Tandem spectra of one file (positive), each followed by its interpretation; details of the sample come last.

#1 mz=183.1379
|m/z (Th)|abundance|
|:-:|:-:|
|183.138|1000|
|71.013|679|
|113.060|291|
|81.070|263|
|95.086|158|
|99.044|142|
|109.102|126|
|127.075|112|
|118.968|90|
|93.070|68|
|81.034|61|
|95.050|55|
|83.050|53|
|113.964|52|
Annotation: Ion formula C11H19O2+; adduct and structure open. Estimated probability 1.00. RT 12.9 min.
Peak assignments: 183.138 precursor | 127.075 C7H11O2+ | 113.060 C6H9O2+ | 109.102 C8H13+ | 99.044 C5H7O2+ | 95.086 C7H11+ | 95.050 C6H7O+ | 93.070 C7H9+ | 83.050 C5H7O+ | 81.070 C6H9+ | 81.034 C5H5O+ | 71.013 C3H3O2+

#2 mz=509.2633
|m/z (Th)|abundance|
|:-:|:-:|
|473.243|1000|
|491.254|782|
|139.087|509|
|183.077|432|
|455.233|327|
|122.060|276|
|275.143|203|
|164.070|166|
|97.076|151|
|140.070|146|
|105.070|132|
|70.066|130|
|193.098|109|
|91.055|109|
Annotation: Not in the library, but it fragments like a known compound (CC(=O)C1C(C)CC2C1C=CC1C3CC=CC(=O)NCCCc4[nH]c(O)c(c4O)C(=O)C=CC3CC12) offset by +15.9949 = +O. 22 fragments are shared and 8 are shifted. That gives C29H36N2O6 ([M+H]+). Treat the relationship as a lead only. RT 11.2 min.
Peak assignments: 491.254 C29H35N2O5+ | 473.243 C29H33N2O4+ | 455.233 C29H31N2O3+ | 193.098 C10H13N2O2+ | 183.077 C8H11N2O3+ | 164.070 C9H10NO2+ | 140.070 C7H10NO2+ | 139.087 C7H11N2O+ | 122.060 C7H8NO+ | 105.070 C8H9+ | 97.076 C5H9N2+ | 91.055 C7H7+ | 70.066 C4H8N+

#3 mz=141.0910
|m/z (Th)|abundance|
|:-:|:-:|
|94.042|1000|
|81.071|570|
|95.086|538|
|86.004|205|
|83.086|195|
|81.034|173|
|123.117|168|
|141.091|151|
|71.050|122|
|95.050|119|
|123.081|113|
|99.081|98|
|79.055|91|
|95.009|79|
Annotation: Ion formula C8H13O2+; adduct and structure open. Estimated probability 1.00. RT 10.3 min.
Peak assignments: 141.091 precursor | 123.081 C8H11O+ | 99.081 C6H11O+ | 95.086 C7H11+ | 95.050 C6H7O+ | 94.042 C6H6O+• | 83.086 C6H11+ | 81.071 C6H9+ | 81.034 C5H5O+ | 79.055 C6H7+ | 71.050 C4H7O+

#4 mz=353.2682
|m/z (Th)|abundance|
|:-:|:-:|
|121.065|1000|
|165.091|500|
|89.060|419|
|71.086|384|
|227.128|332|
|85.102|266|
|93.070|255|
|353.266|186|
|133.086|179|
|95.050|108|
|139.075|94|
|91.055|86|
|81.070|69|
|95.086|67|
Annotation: Ion C21H37O4+, likely [M+H]+ of C21H36O4; structure open. Estimated probability 0.99. RT 13.0 min.
Possible structures for C21H36O4 [M+H]+ (probability): 2-[2-[2-(4-nonylphenoxy)ethoxy]ethoxy]ethanol, CCCCCCCCCc1ccc(OCCOCCOCCO)cc1, p=0.20 | CCCCCCC(C)(C)c1ccc(OCCOCCOCCO)cc1, p=0.07 | other, p=0.73
Peak assignments: 353.266 precursor | 227.128 C12H19O4+ | 165.091 C10H13O2+ | 139.075 C8H11O2+ | 121.065 C8H9O+ | 95.086 C7H11+ | 95.050 C6H7O+ | 93.070 C7H9+ | 91.055 C7H7+ | 85.102 C6H13+ | 81.070 C6H9+ | 71.086 C5H11+

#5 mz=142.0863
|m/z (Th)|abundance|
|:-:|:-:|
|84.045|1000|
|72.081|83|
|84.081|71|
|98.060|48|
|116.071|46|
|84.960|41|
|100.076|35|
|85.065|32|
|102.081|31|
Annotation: Ion formula C7H12NO2+; adduct and structure open. Estimated probability 1.00. RT 8.2 min.
Peak assignments: 116.071 C5H10NO2+ | 98.060 C5H8NO+ | 84.081 C5H10N+ | 84.045 C4H6NO+ | 72.081 C4H10N+

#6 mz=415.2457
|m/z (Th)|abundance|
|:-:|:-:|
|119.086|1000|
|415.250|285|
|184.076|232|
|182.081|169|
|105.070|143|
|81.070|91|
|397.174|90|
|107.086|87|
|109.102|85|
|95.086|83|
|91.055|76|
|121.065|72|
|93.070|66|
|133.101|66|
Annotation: Ion formula C25H35O5+; adduct and structure open. Estimated probability 0.98. RT 12.3 min.
Peak assignments: 415.250 precursor | 133.101 C10H13+ | 121.065 C8H9O+ | 119.086 C9H11+ | 109.102 C8H13+ | 107.086 C8H11+ | 105.070 C8H9+ | 95.086 C7H11+ | 93.070 C7H9+ | 91.055 C7H7+ | 81.070 C6H9+

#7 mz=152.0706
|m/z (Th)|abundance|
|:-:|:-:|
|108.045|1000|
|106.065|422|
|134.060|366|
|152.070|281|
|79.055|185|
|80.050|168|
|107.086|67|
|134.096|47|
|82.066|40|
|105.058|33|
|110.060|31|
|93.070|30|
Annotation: Ion formula C8H10NO2+; adduct and structure open. May be an in-source fragment. Estimated probability 1.00. RT 9.3 min.
Peak assignments: 152.070 precursor | 134.060 C8H8NO+ | 108.045 C6H6NO+ | 106.065 C7H8N+ | 80.050 C5H6N+ | 79.055 C6H7+

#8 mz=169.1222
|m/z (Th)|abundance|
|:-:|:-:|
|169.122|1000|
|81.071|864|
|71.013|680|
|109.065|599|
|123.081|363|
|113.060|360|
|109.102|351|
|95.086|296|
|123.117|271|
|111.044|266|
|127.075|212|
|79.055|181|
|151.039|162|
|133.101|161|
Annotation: Ion formula C10H17O2+; adduct and structure open. Estimated probability 1.00. RT 12.8 min.
Peak assignments: 169.122 precursor | 133.101 C10H13+ | 127.075 C7H11O2+ | 123.117 C9H15+ | 123.081 C8H11O+ | 113.060 C6H9O2+ | 111.044 C6H7O2+ | 109.102 C8H13+ | 109.065 C7H9O+ | 95.086 C7H11+ | 81.071 C6H9+ | 79.055 C6H7+ | 71.013 C3H3O2+

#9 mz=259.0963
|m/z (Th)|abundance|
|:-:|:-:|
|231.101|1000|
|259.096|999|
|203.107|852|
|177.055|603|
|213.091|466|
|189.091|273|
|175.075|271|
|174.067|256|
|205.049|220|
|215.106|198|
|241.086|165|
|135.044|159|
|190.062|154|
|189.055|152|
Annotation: Ion formula C15H15O4+; adduct and structure open. Estimated probability 1.00. RT 9.7 min.
Peak assignments: 259.096 precursor | 241.086 C15H13O3+ | 231.101 C14H15O3+ | 215.106 C14H15O2+ | 213.091 C14H13O2+ | 205.049 C11H9O4+ | 203.107 C13H15O2+ | 190.062 C11H10O3+• | 189.091 C12H13O2+ | 189.055 C11H9O3+ | 177.055 C10H9O3+ | 175.075 C11H11O2+ | 174.067 C11H10O2+• | 135.044 C8H7O2+

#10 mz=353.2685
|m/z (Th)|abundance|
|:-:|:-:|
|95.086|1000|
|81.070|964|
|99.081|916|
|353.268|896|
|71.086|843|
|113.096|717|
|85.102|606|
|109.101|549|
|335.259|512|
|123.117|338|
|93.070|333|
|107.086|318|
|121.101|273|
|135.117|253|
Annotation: Ion formula C21H37O4+; adduct and structure open. Estimated probability 1.00. RT 11.1 min.
Peak assignments: 353.268 precursor | 335.259 C21H35O3+ | 135.117 C10H15+ | 123.117 C9H15+ | 121.101 C9H13+ | 113.096 C7H13O+ | 109.101 C8H13+ | 107.086 C8H11+ | 99.081 C6H11O+ | 95.086 C7H11+ | 93.070 C7H9+ | 85.102 C6H13+ | 81.070 C6H9+ | 71.086 C5H11+

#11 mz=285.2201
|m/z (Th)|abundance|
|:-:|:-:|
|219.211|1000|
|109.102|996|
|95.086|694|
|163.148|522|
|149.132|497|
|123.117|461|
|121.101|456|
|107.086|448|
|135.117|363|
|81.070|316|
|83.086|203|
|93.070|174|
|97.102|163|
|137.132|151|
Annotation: Best ion formula, uncertain: C20H29O+. Estimated probability 0.70. RT 12.1 min.
Peak assignments: 219.211 C16H27+ | 163.148 C12H19+ | 149.132 C11H17+ | 137.132 C10H17+ | 135.117 C10H15+ | 123.117 C9H15+ | 121.101 C9H13+ | 109.102 C8H13+ | 107.086 C8H11+ | 97.102 C7H13+ | 95.086 C7H11+ | 93.070 C7H9+ | 83.086 C6H11+ | 81.070 C6H9+

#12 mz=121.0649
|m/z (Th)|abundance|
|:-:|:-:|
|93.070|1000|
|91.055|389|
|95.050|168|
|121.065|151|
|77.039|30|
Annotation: Ion formula C8H9O+; adduct and structure open. Estimated probability 1.00. RT 10.7 min.
Peak assignments: 121.065 precursor | 95.050 C6H7O+ | 93.070 C7H9+ | 91.055 C7H7+

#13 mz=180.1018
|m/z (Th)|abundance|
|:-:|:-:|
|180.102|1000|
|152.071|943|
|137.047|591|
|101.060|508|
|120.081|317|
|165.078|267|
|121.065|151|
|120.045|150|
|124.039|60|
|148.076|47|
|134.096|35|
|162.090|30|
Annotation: Ion formula C10H14NO2+; adduct and structure open. Likely class: Benzene and substituted derivatives. Estimated probability 1.00. RT 10.6 min.
Peak assignments: 180.102 precursor | 165.078 C9H11NO2+• | 152.071 C8H10NO2+ | 148.076 C9H10NO+ | 137.047 C7H7NO2+• | 124.039 C6H6NO2+ | 121.065 C8H9O+ | 120.081 C8H10N+ | 120.045 C7H6NO+ | 101.060 C5H9O2+

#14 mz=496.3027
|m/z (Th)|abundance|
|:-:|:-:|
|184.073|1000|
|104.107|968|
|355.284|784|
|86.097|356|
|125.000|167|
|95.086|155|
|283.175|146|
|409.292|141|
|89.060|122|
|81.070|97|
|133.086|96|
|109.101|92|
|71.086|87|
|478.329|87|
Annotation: Ion formula C23H47NO8P+; adduct and structure open. Likely class: Glycerophospholipids. Estimated probability 0.94. RT 13.2 min.
Peak assignments: 355.284 C21H39O4+ | 184.073 C5H15NO4P+ | 133.086 C6H13O3+ | 125.000 C2H6O4P+ | 109.101 C8H13+ | 104.107 C5H14NO+ | 95.086 C7H11+ | 89.060 C4H9O2+ | 86.097 C5H12N+ | 81.070 C6H9+ | 71.086 C5H11+

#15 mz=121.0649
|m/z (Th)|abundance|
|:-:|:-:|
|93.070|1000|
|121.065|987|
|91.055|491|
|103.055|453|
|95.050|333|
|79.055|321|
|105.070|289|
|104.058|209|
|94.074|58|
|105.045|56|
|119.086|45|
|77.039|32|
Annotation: Ion formula C8H9O+; adduct and structure open. Estimated probability 1.00. RT 9.4 min.
Peak assignments: 121.065 precursor | 103.055 C8H7+ | 95.050 C6H7O+ | 93.070 C7H9+ | 91.055 C7H7+ | 79.055 C6H7+

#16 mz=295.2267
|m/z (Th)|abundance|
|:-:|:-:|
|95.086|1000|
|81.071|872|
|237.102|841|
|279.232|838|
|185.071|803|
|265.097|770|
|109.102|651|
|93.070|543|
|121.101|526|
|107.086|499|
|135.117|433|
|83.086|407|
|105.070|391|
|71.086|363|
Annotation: Ion formula C18H31O3+; adduct and structure open. Estimated probability 1.00. RT 11.6 min.
Peak assignments: 135.117 C10H15+ | 121.101 C9H13+ | 109.102 C8H13+ | 107.086 C8H11+ | 105.070 C8H9+ | 95.086 C7H11+ | 93.070 C7H9+ | 83.086 C6H11+ | 81.071 C6H9+ | 71.086 C5H11+

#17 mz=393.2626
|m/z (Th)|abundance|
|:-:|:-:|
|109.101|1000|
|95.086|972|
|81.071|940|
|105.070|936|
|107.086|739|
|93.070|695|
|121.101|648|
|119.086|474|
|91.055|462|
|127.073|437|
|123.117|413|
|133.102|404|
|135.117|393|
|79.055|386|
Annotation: Level 3: related to the [M+H-H2O]+ ion of Prostaglandin H1, CCCCCC(O)C=CC1C2CC(OO2)C1CCCCCCC(=O)O, with +C3H4O (+56.0262 Da). (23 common, 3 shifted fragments) Ion formula C23H37O5+. Treat the relationship as a lead only. RT 12.0 min.
Peak assignments: 135.117 C10H15+ | 133.102 C10H13+ | 123.117 C9H15+ | 121.101 C9H13+ | 119.086 C9H11+ | 109.101 C8H13+ | 107.086 C8H11+ | 105.070 C8H9+ | 95.086 C7H11+ | 93.070 C7H9+ | 91.055 C7H7+ | 81.071 C6H9+ | 79.055 C6H7+

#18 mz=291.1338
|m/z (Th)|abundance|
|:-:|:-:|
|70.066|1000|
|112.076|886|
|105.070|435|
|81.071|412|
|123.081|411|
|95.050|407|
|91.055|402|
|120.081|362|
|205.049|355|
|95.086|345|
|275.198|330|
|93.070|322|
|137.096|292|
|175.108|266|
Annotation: Ion formula C15H19N2O4+; adduct and structure open. This ion alone may not settle the call. Estimated probability 0.97. RT 9.0 min.
Peak assignments: 205.049 C11H9O4+ | 175.108 C7H15N2O3+ | 137.096 C9H13O+ | 123.081 C8H11O+ | 120.081 C8H10N+ | 112.076 C6H10NO+ | 105.070 C8H9+ | 95.086 C7H11+ | 95.050 C6H7O+ | 93.070 C7H9+ | 91.055 C7H7+ | 81.071 C6H9+ | 70.066 C4H8N+

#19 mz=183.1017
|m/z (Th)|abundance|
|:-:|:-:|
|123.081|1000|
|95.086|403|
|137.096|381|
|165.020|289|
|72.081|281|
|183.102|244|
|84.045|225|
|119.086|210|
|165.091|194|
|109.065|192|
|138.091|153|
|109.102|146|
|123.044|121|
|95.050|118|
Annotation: Ion formula C10H15O3+; adduct and structure open. Estimated probability 1.00. RT 8.4 min.
Peak assignments: 183.102 precursor | 165.091 C10H13O2+ | 137.096 C9H13O+ | 123.081 C8H11O+ | 123.044 C7H7O2+ | 119.086 C9H11+ | 109.102 C8H13+ | 109.065 C7H9O+ | 95.086 C7H11+ | 95.050 C6H7O+

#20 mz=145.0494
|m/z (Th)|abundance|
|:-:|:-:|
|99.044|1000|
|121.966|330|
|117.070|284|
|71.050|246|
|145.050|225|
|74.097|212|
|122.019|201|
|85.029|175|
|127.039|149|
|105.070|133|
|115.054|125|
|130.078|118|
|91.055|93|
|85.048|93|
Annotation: Ion formula C6H9O4+; adduct and structure open. Estimated probability 1.00. RT 8.7 min.
Peak assignments: 145.050 precursor | 127.039 C6H7O3+ | 99.044 C5H7O2+ | 85.029 C4H5O2+ | 71.050 C4H7O+

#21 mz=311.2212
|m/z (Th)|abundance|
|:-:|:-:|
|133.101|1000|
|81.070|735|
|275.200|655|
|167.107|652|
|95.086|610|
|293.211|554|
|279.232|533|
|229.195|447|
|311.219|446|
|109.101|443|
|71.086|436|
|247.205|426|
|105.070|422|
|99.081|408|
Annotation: Ion formula C18H31O4+; adduct and structure open. Estimated probability 1.00. RT 11.0 min.
Peak assignments: 311.219 precursor | 275.200 C18H27O2+ | 247.205 C17H27O+ | 229.195 C17H25+ | 167.107 C10H15O2+ | 133.101 C10H13+ | 109.101 C8H13+ | 105.070 C8H9+ | 99.081 C6H11O+ | 95.086 C7H11+ | 81.070 C6H9+ | 71.086 C5H11+

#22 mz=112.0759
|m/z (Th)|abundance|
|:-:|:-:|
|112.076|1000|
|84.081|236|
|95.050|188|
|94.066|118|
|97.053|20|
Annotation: Ion formula C6H10NO+; adduct and structure open. Estimated probability 1.00. RT 9.5 min.
Peak assignments: 112.076 precursor | 95.050 C6H7O+ | 94.066 C6H8N+ | 84.081 C5H10N+

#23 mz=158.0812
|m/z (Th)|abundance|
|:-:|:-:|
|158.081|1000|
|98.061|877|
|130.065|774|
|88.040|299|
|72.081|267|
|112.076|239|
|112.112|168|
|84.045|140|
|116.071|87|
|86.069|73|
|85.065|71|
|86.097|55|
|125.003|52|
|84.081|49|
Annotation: Ion formula C7H12NO3+; adduct and structure open. Estimated probability 1.00. RT 8.6 min.
Peak assignments: 158.081 precursor | 116.071 C5H10NO2+ | 112.076 C6H10NO+ | 98.061 C5H8NO+ | 88.040 C3H6NO2+ | 86.097 C5H12N+ | 85.065 C5H9O+ | 84.081 C5H10N+ | 84.045 C4H6NO+ | 72.081 C4H10N+

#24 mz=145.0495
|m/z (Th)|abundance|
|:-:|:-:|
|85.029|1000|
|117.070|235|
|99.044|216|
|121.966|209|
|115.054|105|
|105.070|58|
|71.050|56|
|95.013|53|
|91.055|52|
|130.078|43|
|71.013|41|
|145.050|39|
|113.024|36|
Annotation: Ion formula C6H9O4+; adduct and structure open. Estimated probability 1.00. RT 10.1 min.
Peak assignments: 145.050 precursor | 99.044 C5H7O2+ | 95.013 C5H3O2+ | 85.029 C4H5O2+ | 71.050 C4H7O+ | 71.013 C3H3O2+

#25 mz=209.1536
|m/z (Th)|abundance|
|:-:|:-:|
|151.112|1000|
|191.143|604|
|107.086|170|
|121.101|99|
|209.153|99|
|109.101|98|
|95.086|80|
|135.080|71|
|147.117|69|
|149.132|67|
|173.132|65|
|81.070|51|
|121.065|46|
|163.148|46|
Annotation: Ion formula C13H21O2+; adduct and structure open. Estimated probability 1.00. RT 9.8 min.
Peak assignments: 209.153 precursor | 191.143 C13H19O+ | 173.132 C13H17+ | 163.148 C12H19+ | 151.112 C10H15O+ | 149.132 C11H17+ | 147.117 C11H15+ | 135.080 C9H11O+ | 121.101 C9H13+ | 121.065 C8H9O+ | 109.101 C8H13+ | 107.086 C8H11+ | 95.086 C7H11+ | 81.070 C6H9+

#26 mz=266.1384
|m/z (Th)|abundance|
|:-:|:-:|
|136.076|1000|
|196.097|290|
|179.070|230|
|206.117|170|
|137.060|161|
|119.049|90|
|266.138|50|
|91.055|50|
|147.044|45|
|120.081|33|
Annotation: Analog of 3-hydroxypentanoyl tyrosine (CCC(O)CC(=O)NC(Cc1ccc(O)cc1)C(=O)O); mass difference -15.9949, -O. (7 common, 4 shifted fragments) Ion C14H20NO4+, neutral C14H19NO4. Most simply one oxygen fewer (a deoxy form), position undetermined. RT 9.2 min.
Peak assignments: 266.138 precursor | 206.117 C12H16NO2+ | 196.097 C10H14NO3+ | 179.070 C10H11O3+ | 147.044 C9H7O2+ | 137.060 C8H9O2+ | 136.076 C8H10NO+ | 120.081 C8H10N+ | 119.049 C8H7O+ | 91.055 C7H7+

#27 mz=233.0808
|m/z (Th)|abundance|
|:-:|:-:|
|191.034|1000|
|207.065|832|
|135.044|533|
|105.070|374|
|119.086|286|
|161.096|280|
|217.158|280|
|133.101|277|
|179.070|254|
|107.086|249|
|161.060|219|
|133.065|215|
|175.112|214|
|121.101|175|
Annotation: Ion formula C13H13O4+; adduct and structure open. Estimated probability 1.00. RT 9.8 min.
Possible structures for C13H14O5 [M+H-H2O]+ (probability): Citrinin, CC1=C2C(=COC(C)C2C)C(=O)C(C(=O)O)=C1O, p=0.17 | other, p=0.83
Peak assignments: 207.065 C11H11O4+ | 191.034 C10H7O4+ | 179.070 C10H11O3+ | 161.096 C11H13O+ | 161.060 C10H9O2+ | 135.044 C8H7O2+ | 133.101 C10H13+ | 133.065 C9H9O+ | 119.086 C9H11+ | 105.070 C8H9+

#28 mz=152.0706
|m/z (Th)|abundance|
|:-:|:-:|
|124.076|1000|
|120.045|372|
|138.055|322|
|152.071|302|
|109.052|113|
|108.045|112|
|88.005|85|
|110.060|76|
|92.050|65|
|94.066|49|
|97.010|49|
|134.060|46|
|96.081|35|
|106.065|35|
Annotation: Ion formula C8H10NO2+; adduct and structure open. Estimated probability 1.00. RT 11.0 min.
Peak assignments: 152.071 precursor | 138.055 C7H8NO2+ | 134.060 C8H8NO+ | 124.076 C7H10NO+ | 120.045 C7H6NO+ | 110.060 C6H8NO+ | 109.052 C6H7NO+• | 108.045 C6H6NO+ | 94.066 C6H8N+ | 92.050 C6H6N+

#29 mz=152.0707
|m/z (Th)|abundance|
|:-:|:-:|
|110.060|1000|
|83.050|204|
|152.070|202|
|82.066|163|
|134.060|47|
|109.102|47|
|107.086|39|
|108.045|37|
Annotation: Ion formula C8H10NO2+; adduct and structure open. Estimated probability 1.00. RT 8.4 min.
Peak assignments: 152.070 precursor | 134.060 C8H8NO+ | 110.060 C6H8NO+ | 83.050 C5H7O+ | 82.066 C5H8N+

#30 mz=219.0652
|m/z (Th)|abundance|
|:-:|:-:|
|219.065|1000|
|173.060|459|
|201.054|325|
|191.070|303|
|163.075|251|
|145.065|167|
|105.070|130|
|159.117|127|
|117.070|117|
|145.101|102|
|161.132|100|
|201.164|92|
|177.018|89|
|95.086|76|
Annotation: Ion C12H11O4+, likely [M+H]+ of C12H10O4; structure open. Estimated probability 0.84. RT 10.2 min.
Possible structures for C12H10O4 [M+H]+ (probability): Orthosporinin, CC=Cc1cc2cc(O)cc(O)c2c(=O)o1, p=0.11 | other, p=0.89
Peak assignments: 219.065 precursor | 201.054 C12H9O3+ | 191.070 C11H11O3+ | 177.018 C9H5O4+ | 173.060 C11H9O2+ | 163.075 C10H11O2+ | 145.065 C10H9O+ | 117.070 C9H9+ | 105.070 C8H9+

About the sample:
Species named by the depositors: Streptomyces
MS platform: Q Exactive
Extract: methanol
Data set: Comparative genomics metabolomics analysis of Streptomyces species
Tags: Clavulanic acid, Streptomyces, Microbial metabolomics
